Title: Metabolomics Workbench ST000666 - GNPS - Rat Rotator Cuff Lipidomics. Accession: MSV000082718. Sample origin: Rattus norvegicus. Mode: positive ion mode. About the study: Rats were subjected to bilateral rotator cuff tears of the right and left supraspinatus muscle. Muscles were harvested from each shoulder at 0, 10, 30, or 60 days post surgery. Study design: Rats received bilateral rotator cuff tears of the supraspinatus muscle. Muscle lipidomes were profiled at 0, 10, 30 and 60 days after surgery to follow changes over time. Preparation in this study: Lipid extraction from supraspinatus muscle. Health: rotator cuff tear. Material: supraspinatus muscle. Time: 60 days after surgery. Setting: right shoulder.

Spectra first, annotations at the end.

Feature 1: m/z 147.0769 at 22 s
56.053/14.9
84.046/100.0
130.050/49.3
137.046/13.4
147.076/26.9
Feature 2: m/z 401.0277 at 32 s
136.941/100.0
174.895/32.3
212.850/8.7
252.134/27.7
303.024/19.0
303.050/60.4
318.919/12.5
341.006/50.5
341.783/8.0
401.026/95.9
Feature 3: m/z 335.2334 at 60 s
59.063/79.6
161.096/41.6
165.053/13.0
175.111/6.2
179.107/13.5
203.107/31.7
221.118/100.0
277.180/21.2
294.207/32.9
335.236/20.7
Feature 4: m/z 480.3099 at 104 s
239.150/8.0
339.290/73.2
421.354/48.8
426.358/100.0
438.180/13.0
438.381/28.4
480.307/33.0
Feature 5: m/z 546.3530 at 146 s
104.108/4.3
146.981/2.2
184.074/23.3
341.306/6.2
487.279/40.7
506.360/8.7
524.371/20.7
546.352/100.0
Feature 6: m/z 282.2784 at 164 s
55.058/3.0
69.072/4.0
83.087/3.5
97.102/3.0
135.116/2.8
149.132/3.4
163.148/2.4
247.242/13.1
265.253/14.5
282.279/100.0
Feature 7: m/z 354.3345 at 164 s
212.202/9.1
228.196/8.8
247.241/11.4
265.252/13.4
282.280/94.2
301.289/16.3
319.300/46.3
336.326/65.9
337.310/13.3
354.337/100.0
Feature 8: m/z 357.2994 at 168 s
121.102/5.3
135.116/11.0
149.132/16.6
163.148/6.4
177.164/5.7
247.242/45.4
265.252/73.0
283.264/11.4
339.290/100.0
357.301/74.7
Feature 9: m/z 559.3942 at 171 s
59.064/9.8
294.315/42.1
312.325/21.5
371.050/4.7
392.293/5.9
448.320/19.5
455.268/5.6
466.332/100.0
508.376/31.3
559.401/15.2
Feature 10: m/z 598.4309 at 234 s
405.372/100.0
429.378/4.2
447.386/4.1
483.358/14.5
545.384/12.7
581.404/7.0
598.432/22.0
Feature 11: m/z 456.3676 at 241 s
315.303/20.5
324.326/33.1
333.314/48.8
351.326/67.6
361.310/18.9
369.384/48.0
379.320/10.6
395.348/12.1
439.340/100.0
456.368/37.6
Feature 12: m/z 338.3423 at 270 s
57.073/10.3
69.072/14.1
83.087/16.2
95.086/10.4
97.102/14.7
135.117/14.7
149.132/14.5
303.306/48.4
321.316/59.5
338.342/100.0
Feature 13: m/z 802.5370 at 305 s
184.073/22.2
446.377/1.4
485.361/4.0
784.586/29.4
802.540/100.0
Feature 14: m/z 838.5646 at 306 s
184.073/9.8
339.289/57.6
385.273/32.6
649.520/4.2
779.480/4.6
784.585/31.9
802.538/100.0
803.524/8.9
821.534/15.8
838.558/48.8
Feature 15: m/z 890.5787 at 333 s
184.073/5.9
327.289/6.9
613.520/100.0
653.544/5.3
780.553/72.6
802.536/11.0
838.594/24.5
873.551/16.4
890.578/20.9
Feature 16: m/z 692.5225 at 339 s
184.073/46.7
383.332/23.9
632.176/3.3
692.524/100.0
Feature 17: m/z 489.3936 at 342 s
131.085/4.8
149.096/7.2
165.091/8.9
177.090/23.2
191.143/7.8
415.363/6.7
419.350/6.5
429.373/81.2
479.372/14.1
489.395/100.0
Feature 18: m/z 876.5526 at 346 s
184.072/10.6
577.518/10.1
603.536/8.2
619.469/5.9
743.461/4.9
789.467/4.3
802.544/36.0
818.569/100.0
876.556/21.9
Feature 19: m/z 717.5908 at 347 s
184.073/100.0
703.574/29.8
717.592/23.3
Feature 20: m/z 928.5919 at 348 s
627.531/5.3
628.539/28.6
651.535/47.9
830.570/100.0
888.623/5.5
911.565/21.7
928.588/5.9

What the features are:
1 (147.0769): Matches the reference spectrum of Glutamine. Formula C5H10N2O3, ion [M+H]+, structure C(=N)(O)CCC(N)C(=O)O. Class: Carboxylic acids and derivatives.
Peak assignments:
130.050 C5H8NO3+ loss of NH3
147.076 precursor
2 (401.0277): Not annotated.
3 (335.2334): The ion is C19H31N2O3+. This ion alone may not settle the call.
Peak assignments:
161.096 C11H13O+
175.111 C12H15O+
179.107 C11H15O2+
203.107 C13H15O2+
221.118 C13H17O3+
277.180 C17H25O3+ loss of C2H6N2
294.207 C17H28NO3+ loss of C2H3N
335.236 precursor
4 (480.3099): LPE 18:1, C23H46NO7P, [M+H]+; lysophosphatidylethanolamine by its class-specific fragments.
Peak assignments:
339.290 C21H39O3+
480.307 precursor
5 (546.3530): The ion is C26H54NNaO7P+. Class: Glycerophospholipids.
Peak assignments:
104.108 C5H14NO+
146.981 C2H5NaO4P+
341.306 C21H41O3+
487.279 C23H45NaO7P+ loss of C3H9N
546.352 precursor
6 (282.2784): Ion C18H36NO+, likely [M+H]+ of C18H35NO; structure open. Class: Fatty Acyls. Estimated probability 0.90.
Peak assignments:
97.102 C7H13+
135.116 C10H15+
149.132 C11H17+
247.242 C18H31+ loss of H2O + NH3
265.253 C18H33O+ loss of NH3
282.279 precursor
7 (354.3345): The ion is C22H44NO2+. Estimated probability 0.99.
Peak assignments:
212.202 C13H26NO+
228.196 C13H26NO2+
265.252 C18H33O+ loss of C4H11NO
282.280 C18H36NO+ loss of C4H8O
301.289 C22H37+ loss of 2 H2O + NH3
319.300 C22H39O+ loss of H2O + NH3
336.326 C22H42NO+ loss of H2O
337.310 C22H41O2+ loss of NH3
354.337 precursor
8 (357.2994): The ion is C21H41O4+. Class: Glycerolipids. Estimated probability 1.00.
Peak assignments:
121.102 C9H13+
135.116 C10H15+
149.132 C11H17+
163.148 C12H19+
177.164 C13H21+
247.242 C18H31+
265.252 C18H33O+ loss of C3H8O3
283.264 C18H35O2+ loss of C3H6O2
339.290 C21H39O3+ loss of H2O
357.301 precursor
9 (559.3942): The ion is C29H55N2O8+. This ion alone may not settle the call. Estimated probability 0.95.
Peak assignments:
294.315 C20H40N+
448.320 C27H44O5+•
466.332 C27H46O6+•
559.401 precursor
10 (598.4309): Ion C33H60NO8+, likely [M+NH4]+ of C33H56O8; structure open.
Peak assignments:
405.372 C27H49O2+
483.358 C27H49NO6+•
545.384 C33H53O6+ loss of 2 H2O + NH3
581.404 C33H57O8+ loss of NH3
598.432 precursor
Possible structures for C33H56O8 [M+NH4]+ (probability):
CCCCCCCCCCCCCCCCCCCCCc1cc(O)cc(OC2OC(C(=O)O)C(O)C(O)C2O)c1 (in silico) (0.21)
other (0.79)
11 (456.3676): The ion is C26H50NO5+.
Peak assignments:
315.303 C23H39+
324.326 C21H42NO+
333.314 C23H41O+
351.326 C23H43O2+
361.310 C24H41O2+ loss of C2H9NO3
379.320 C24H43O3+ loss of C2H7NO2
439.340 C26H47O5+ loss of NH3
456.368 precursor
12 (338.3423): The ion is C22H44NO+. Class: Fatty Acyls.
Peak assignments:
95.086 C7H11+
97.102 C7H13+
135.117 C10H15+
149.132 C11H17+
303.306 C22H39+ loss of H2O + NH3
321.316 C22H41O+ loss of NH3
338.342 precursor
13 (802.5370): Fragments are those of a phosphatidylcholine. Mass fits PC 38:8, C46H76NO8P, as [M+H]+. May be an in-source fragment of 14.
Peak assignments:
184.073 C5H15NO4P+
802.540 precursor
14 (838.5646): [M+H]+ of PS 40:5, C46H80NO10P. Estimated probability 0.92.
Peak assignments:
184.073 C5H15NO4P+
339.289 C21H39O3+
802.538 C46H77NO8P+ loss of 2 H2O
803.524 C46H76O9P+ loss of H2O + NH3
821.534 C46H78O10P+ loss of NH3
838.558 precursor
15 (890.5787): The ion is C46H85NO13P+. Class: Glycerophospholipids.
Peak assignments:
184.073 C5H15NO4P+
327.289 C20H39O3+
613.520 C40H69O4+
780.553 C44H79NO8P+
873.551 C46H82O13P+ loss of NH3
890.578 precursor
16 (692.5225): phosphatidylcholine; PC 29:0; C37H74NO8P; [M+H]+.
Peak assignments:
184.073 C5H15NO4P+
692.524 precursor
17 (489.3936): The ion is C31H53O4+.
Peak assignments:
131.085 C10H11+
149.096 C10H13O+
165.091 C10H13O2+
177.090 C11H13O2+
191.143 C13H19O+
429.373 C29H49O2+ loss of C2H4O2
489.395 precursor
18 (876.5526): Not annotated.
19 (717.5908): [M+H]+ of SM 35:1;O2, C40H81N2O6P (rule-based lipid annotation).
Peak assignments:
184.073 C5H15NO4P+
703.574 C39H80N2O6P+ loss of CH2
717.592 precursor
20 (928.5919): The ion is C49H87NO13P+. Class: Glycerophospholipids.
Peak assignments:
830.570 C48H81NO8P+ loss of CH6O5
911.565 C49H84O13P+ loss of NH3
928.588 precursor
